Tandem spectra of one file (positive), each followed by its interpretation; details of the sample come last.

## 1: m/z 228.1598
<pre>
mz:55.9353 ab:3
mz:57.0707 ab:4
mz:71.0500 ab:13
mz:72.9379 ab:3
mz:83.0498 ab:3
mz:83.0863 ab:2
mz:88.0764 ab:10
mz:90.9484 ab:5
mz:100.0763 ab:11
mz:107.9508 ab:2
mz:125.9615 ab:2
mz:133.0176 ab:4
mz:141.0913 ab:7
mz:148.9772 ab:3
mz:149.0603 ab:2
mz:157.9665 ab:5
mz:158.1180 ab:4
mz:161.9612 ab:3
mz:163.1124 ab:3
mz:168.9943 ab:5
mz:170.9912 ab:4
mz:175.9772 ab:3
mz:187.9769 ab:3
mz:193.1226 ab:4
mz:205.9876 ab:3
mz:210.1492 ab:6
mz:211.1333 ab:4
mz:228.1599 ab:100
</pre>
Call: Ion formula C12H22NO3+; adduct and structure open. Estimated probability 1.00. Eluted at 184 s.
Peaks:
228.1599 = precursor
211.1333 = C12H19O3+ loss of NH3
210.1492 = C12H20NO2+ loss of H2O
193.1226 = C12H17O2+ loss of H2O + NH3
163.1124 = C11H15O+ loss of CH7NO2
158.1180 = C8H16NO2+ loss of C4H6O
141.0913 = C8H13O2+ loss of C4H9NO
100.0763 = C5H10NO+ loss of C7H12O2
88.0764 = C4H10NO+ loss of C8H12O2
83.0863 = C6H11+ loss of C6H11NO3
83.0498 = C5H7O+ loss of C7H15NO2
71.0500 = C4H7O+ loss of C8H15NO2
57.0707 = C4H9+ loss of C8H13NO3

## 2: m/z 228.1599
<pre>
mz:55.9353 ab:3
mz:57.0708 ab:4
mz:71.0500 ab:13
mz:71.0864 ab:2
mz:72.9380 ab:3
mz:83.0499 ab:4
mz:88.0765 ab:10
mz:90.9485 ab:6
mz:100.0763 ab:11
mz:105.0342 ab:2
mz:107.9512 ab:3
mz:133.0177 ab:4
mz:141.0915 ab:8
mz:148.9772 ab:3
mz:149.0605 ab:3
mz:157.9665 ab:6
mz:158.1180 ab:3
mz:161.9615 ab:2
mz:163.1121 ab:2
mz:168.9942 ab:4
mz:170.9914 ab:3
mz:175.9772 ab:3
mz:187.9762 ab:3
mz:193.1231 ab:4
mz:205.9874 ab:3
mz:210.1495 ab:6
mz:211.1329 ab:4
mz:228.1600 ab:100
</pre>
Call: Ion formula C12H22NO3+; adduct and structure open. Estimated probability 1.00. Eluted at 187 s.
Peaks:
228.1600 = precursor
210.1495 = C12H20NO2+ loss of H2O
193.1231 = C12H17O2+ loss of H2O + NH3
163.1121 = C11H15O+ loss of CH7NO2
158.1180 = C8H16NO2+ loss of C4H6O
141.0915 = C8H13O2+ loss of C4H9NO
105.0342 = C7H5O+ loss of C5H17NO2
100.0763 = C5H10NO+ loss of C7H12O2
88.0765 = C4H10NO+ loss of C8H12O2
83.0499 = C5H7O+ loss of C7H15NO2
71.0864 = C5H11+ loss of C7H11NO3
71.0500 = C4H7O+ loss of C8H15NO2
57.0708 = C4H9+ loss of C8H13NO3

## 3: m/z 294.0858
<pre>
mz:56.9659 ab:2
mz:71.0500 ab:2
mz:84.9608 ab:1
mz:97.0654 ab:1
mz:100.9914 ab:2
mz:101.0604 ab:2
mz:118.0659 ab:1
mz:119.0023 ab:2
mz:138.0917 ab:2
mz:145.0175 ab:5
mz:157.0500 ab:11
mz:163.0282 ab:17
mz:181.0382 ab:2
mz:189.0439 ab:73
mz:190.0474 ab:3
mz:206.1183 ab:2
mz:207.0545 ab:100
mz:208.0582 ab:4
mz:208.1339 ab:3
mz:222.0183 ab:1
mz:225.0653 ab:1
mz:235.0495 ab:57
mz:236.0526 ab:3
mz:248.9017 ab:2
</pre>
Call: Not annotated. Eluted at 221 s.

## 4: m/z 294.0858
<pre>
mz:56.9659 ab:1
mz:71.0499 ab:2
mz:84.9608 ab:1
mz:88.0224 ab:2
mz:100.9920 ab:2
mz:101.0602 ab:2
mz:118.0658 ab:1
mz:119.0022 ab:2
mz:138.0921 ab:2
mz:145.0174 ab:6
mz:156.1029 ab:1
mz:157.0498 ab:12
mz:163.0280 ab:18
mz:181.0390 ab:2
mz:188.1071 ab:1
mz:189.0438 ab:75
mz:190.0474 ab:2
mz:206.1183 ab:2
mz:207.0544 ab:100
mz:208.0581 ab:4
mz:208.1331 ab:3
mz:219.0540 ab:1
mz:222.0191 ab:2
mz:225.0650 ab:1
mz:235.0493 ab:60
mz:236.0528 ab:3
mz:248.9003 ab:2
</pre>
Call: Unknown. Eluted at 224 s.

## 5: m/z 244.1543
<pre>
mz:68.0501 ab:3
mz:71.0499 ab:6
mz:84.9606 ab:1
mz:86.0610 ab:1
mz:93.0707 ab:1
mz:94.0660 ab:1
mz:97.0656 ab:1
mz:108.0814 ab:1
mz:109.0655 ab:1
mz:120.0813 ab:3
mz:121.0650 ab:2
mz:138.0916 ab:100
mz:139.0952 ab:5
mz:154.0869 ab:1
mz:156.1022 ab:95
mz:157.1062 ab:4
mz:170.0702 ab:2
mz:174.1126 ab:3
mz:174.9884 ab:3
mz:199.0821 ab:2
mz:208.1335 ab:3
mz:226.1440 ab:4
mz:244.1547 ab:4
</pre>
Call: Ion formula C12H22NO4+; adduct and structure open. Estimated probability 1.00. Eluted at 246 s.
Peaks:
244.1547 = precursor
156.1022 = C8H14NO2+ loss of C4H8O2
138.0916 = C8H12NO+ loss of C4H10O3
71.0499 = C4H7O+ loss of C8H15NO3

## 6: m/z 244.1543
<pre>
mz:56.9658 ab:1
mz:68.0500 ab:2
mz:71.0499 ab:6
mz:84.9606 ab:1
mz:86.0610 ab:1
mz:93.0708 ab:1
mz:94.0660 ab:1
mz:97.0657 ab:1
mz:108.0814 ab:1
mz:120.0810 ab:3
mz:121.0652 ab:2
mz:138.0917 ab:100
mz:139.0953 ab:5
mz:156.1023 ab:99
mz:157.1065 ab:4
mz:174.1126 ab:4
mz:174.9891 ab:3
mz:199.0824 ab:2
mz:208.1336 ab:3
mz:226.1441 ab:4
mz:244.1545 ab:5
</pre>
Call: Ion formula C12H22NO4+; adduct and structure open. Estimated probability 1.00. Eluted at 248 s.
Peaks:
244.1545 = precursor
156.1023 = C8H14NO2+ loss of C4H8O2
138.0917 = C8H12NO+ loss of C4H10O3
71.0499 = C4H7O+ loss of C8H15NO3

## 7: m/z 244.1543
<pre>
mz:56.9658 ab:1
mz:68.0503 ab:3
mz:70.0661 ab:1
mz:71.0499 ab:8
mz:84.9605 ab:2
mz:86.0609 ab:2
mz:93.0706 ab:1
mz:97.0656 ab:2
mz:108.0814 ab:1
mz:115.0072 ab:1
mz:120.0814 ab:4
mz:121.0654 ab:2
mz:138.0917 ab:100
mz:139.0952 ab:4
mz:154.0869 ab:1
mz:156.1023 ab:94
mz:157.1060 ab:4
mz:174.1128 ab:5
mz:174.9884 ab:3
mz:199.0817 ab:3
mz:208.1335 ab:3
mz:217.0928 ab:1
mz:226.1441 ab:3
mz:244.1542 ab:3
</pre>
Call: Ion formula C12H22NO4+; adduct and structure open. Estimated probability 1.00. Eluted at 252 s.
Peaks:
244.1542 = precursor
174.1128 = C8H16NO3+ loss of C4H6O
156.1023 = C8H14NO2+ loss of C4H8O2
138.0917 = C8H12NO+ loss of C4H10O3
71.0499 = C4H7O+ loss of C8H15NO3

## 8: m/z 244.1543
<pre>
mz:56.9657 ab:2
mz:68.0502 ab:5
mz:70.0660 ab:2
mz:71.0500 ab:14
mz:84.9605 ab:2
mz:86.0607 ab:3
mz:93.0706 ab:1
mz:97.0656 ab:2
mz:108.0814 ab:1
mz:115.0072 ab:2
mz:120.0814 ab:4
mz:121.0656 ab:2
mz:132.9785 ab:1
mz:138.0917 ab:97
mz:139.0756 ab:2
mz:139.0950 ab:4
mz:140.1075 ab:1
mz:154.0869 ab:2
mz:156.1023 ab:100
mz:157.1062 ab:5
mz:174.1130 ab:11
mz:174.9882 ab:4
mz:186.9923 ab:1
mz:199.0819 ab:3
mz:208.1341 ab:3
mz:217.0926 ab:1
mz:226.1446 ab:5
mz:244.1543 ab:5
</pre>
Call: Ion formula C12H22NO4+; adduct and structure open. Estimated probability 1.00. Eluted at 258 s.
Peaks:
244.1543 = precursor
226.1446 = C12H20NO3+ loss of H2O
174.1130 = C8H16NO3+ loss of C4H6O
156.1023 = C8H14NO2+ loss of C4H8O2
138.0917 = C8H12NO+ loss of C4H10O3
120.0814 = C8H10N+ loss of C4H12O4
71.0500 = C4H7O+ loss of C8H15NO3
68.0502 = C4H6N+ loss of C8H16O4

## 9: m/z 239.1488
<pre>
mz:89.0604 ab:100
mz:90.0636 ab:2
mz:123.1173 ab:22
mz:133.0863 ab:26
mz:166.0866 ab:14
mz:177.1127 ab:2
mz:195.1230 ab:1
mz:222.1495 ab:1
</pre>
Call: Ion formula C10H23O6+; adduct and structure open. Likely class: Organooxygen compounds. Estimated probability 1.00. Eluted at 297 s.
Peaks:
133.0863 = C6H13O3+ loss of C4H10O3
123.1173 = C9H15+ loss of CH8O6
89.0604 = C4H9O2+ loss of C6H14O4

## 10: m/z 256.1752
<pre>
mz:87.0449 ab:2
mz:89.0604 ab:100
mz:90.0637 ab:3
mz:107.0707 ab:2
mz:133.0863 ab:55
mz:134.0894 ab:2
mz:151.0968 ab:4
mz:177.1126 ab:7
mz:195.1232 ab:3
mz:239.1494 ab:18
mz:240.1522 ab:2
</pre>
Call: [M+NH4]+ of C10H22O6: pentaethylene glycol, OCCOCCOCCOCCOCCO. Likely class: Organooxygen compounds. Estimated probability 0.91. Eluted at 297 s.
Peaks:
239.1494 = C10H23O6+ loss of NH3
177.1126 = C8H17O4+ (*CCOCCOCCOCCO)
151.0968 = C6H15O4+ (*OCCOCCOCCO)
133.0863 = C6H13O3+ (*CCOCCOCCO)
89.0604 = C4H9O2+ (*CCOCCO)
Chance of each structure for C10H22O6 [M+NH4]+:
pentaethylene glycol, OCCOCCOCCOCCOCCO: 0.91
not listed: 0.09

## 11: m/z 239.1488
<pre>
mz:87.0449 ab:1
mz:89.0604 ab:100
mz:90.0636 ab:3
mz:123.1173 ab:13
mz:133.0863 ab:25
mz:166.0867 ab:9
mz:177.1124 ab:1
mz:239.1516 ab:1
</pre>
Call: Ion formula C10H23O6+; adduct and structure open. Likely class: Organooxygen compounds. Estimated probability 1.00. Eluted at 298 s.
Peaks:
239.1516 = precursor
133.0863 = C6H13O3+ loss of C4H10O3
123.1173 = C9H15+ loss of CH8O6
89.0604 = C4H9O2+ loss of C6H14O4

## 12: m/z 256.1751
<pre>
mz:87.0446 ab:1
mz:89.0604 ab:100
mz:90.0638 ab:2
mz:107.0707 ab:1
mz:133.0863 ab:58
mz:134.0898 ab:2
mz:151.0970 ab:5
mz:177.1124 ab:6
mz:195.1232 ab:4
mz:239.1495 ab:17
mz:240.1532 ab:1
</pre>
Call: [M+NH4]+ of C10H22O6: pentaethylene glycol, OCCOCCOCCOCCOCCO. Likely class: Organooxygen compounds. Estimated probability 0.91. Eluted at 298 s.
Peaks:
239.1495 = C10H23O6+ loss of NH3
177.1124 = C8H17O4+ (*CCOCCOCCOCCO)
151.0970 = C6H15O4+ (*OCCOCCOCCO)
133.0863 = C6H13O3+ (*CCOCCOCCO)
89.0604 = C4H9O2+ (*CCOCCO)
Chance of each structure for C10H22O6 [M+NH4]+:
pentaethylene glycol, OCCOCCOCCOCCOCCO: 0.91
not listed: 0.09

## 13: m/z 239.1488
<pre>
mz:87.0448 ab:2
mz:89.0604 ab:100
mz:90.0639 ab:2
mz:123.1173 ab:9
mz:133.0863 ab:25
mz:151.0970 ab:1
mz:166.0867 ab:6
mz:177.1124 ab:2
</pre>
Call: Ion formula C10H23O6+; adduct and structure open. Likely class: Organooxygen compounds. Estimated probability 1.00. Eluted at 298 s.
Peaks:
133.0863 = C6H13O3+ loss of C4H10O3
123.1173 = C9H15+ loss of CH8O6
89.0604 = C4H9O2+ loss of C6H14O4

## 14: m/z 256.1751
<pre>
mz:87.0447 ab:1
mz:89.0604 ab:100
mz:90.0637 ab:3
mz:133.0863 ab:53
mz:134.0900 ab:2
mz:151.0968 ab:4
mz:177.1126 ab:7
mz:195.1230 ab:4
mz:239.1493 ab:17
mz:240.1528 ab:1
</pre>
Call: [M+NH4]+ of C10H22O6: pentaethylene glycol, OCCOCCOCCOCCOCCO. Likely class: Organooxygen compounds. Estimated probability 0.91. Eluted at 299 s.
Peaks:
239.1493 = C10H23O6+ loss of NH3
177.1126 = C8H17O4+ (*CCOCCOCCOCCO)
151.0968 = C6H15O4+ (*OCCOCCOCCO)
133.0863 = C6H13O3+ (*CCOCCOCCO)
89.0604 = C4H9O2+ (*CCOCCO)
Chance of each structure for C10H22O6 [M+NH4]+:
pentaethylene glycol, OCCOCCOCCOCCOCCO: 0.91
not listed: 0.09

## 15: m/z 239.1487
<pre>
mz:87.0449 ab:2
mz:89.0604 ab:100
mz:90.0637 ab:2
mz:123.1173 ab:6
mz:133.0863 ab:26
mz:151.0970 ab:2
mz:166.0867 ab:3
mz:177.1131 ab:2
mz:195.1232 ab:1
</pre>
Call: Ion formula C10H23O6+; adduct and structure open. Likely class: Organooxygen compounds. Estimated probability 1.00. May be an in-source fragment of scan 10. Eluted at 299 s.
Peaks:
133.0863 = C6H13O3+ loss of C4H10O3
123.1173 = C9H15+ loss of CH8O6
89.0604 = C4H9O2+ loss of C6H14O4

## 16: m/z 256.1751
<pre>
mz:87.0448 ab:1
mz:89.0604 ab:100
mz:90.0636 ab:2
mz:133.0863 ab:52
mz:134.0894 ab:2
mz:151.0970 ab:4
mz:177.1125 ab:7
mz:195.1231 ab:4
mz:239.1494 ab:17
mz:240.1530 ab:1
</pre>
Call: [M+NH4]+ of C10H22O6: pentaethylene glycol, OCCOCCOCCOCCOCCO. Likely class: Organooxygen compounds. Estimated probability 0.91. Eluted at 299 s.
Peaks:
239.1494 = C10H23O6+ loss of NH3
195.1231 = C8H19O5+ (*OCCOCCOCCOCCO)
177.1125 = C8H17O4+ (*CCOCCOCCOCCO)
151.0970 = C6H15O4+ (*OCCOCCOCCO)
133.0863 = C6H13O3+ (*CCOCCOCCO)
89.0604 = C4H9O2+ (*CCOCCO)
Chance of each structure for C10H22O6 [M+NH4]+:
pentaethylene glycol, OCCOCCOCCOCCOCCO: 0.91
not listed: 0.09

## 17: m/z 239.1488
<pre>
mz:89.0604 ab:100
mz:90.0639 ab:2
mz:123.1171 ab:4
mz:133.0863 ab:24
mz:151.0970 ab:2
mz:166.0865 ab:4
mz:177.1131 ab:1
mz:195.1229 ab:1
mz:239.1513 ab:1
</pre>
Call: Ion formula C10H23O6+; adduct and structure open. Likely class: Organooxygen compounds. Estimated probability 1.00. Eluted at 300 s.
Peaks:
239.1513 = precursor
133.0863 = C6H13O3+ loss of C4H10O3
89.0604 = C4H9O2+ loss of C6H14O4

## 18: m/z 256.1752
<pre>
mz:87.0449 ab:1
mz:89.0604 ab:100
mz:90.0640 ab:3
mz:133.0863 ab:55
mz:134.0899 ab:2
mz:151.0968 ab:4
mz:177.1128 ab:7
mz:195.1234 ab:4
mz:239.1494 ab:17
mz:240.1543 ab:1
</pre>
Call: [M+NH4]+ of C10H22O6: pentaethylene glycol, OCCOCCOCCOCCOCCO. Likely class: Organooxygen compounds. Estimated probability 0.91. Eluted at 300 s.
Peaks:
239.1494 = C10H23O6+ loss of NH3
177.1128 = C8H17O4+ (*CCOCCOCCOCCO)
151.0968 = C6H15O4+ (*OCCOCCOCCO)
133.0863 = C6H13O3+ (*CCOCCOCCO)
89.0604 = C4H9O2+ (*CCOCCO)
Chance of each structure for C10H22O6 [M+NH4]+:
pentaethylene glycol, OCCOCCOCCOCCOCCO: 0.91
not listed: 0.09

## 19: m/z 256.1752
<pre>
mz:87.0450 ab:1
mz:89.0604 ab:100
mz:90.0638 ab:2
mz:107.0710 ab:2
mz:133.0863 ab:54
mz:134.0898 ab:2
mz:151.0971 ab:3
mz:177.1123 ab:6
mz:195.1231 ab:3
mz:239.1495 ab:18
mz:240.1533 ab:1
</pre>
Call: [M+NH4]+ of C10H22O6: pentaethylene glycol, OCCOCCOCCOCCOCCO. Likely class: Organooxygen compounds. Estimated probability 0.91. Eluted at 300 s.
Peaks:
239.1495 = C10H23O6+ loss of NH3
177.1123 = C8H17O4+ (*CCOCCOCCOCCO)
133.0863 = C6H13O3+ (*CCOCCOCCO)
89.0604 = C4H9O2+ (*CCOCCO)
Chance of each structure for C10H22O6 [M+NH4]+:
pentaethylene glycol, OCCOCCOCCOCCOCCO: 0.91
not listed: 0.09

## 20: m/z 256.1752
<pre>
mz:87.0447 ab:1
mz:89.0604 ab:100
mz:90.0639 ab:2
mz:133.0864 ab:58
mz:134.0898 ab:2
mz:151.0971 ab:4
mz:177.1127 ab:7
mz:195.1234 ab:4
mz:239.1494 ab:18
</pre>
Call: [M+NH4]+ of C10H22O6: pentaethylene glycol, OCCOCCOCCOCCOCCO. Likely class: Organooxygen compounds. Estimated probability 0.91. Eluted at 301 s.
Peaks:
239.1494 = C10H23O6+ loss of NH3
177.1127 = C8H17O4+ (*CCOCCOCCOCCO)
133.0864 = C6H13O3+ (*CCOCCOCCO)
89.0604 = C4H9O2+ (*CCOCCO)
Chance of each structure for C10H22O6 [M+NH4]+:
pentaethylene glycol, OCCOCCOCCOCCOCCO: 0.91
not listed: 0.09

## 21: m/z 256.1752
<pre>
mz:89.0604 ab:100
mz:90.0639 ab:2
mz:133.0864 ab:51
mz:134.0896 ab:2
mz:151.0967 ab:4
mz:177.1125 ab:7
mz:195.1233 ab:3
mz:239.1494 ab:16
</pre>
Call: [M+NH4]+ of C10H22O6: pentaethylene glycol, OCCOCCOCCOCCOCCO. Likely class: Organooxygen compounds. Estimated probability 0.91. Eluted at 302 s.
Peaks:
239.1494 = C10H23O6+ loss of NH3
177.1125 = C8H17O4+ (*CCOCCOCCOCCO)
133.0864 = C6H13O3+ (*CCOCCOCCO)
89.0604 = C4H9O2+ (*CCOCCO)
Chance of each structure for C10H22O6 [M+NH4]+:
pentaethylene glycol, OCCOCCOCCOCCOCCO: 0.91
not listed: 0.09

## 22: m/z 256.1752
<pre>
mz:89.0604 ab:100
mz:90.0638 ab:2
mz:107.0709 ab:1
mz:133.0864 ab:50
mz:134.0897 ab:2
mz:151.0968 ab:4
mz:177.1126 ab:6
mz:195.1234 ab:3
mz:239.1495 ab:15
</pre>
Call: [M+NH4]+ of C10H22O6: pentaethylene glycol, OCCOCCOCCOCCOCCO. Likely class: Organooxygen compounds. Estimated probability 0.91. Eluted at 302 s.
Peaks:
239.1495 = C10H23O6+ loss of NH3
177.1126 = C8H17O4+ (*CCOCCOCCOCCO)
133.0864 = C6H13O3+ (*CCOCCOCCO)
89.0604 = C4H9O2+ (*CCOCCO)
Chance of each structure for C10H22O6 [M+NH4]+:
pentaethylene glycol, OCCOCCOCCOCCOCCO: 0.91
not listed: 0.09

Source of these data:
Source given for the study: environmental samples
Sample: method: hydroxyl derivatization
Title: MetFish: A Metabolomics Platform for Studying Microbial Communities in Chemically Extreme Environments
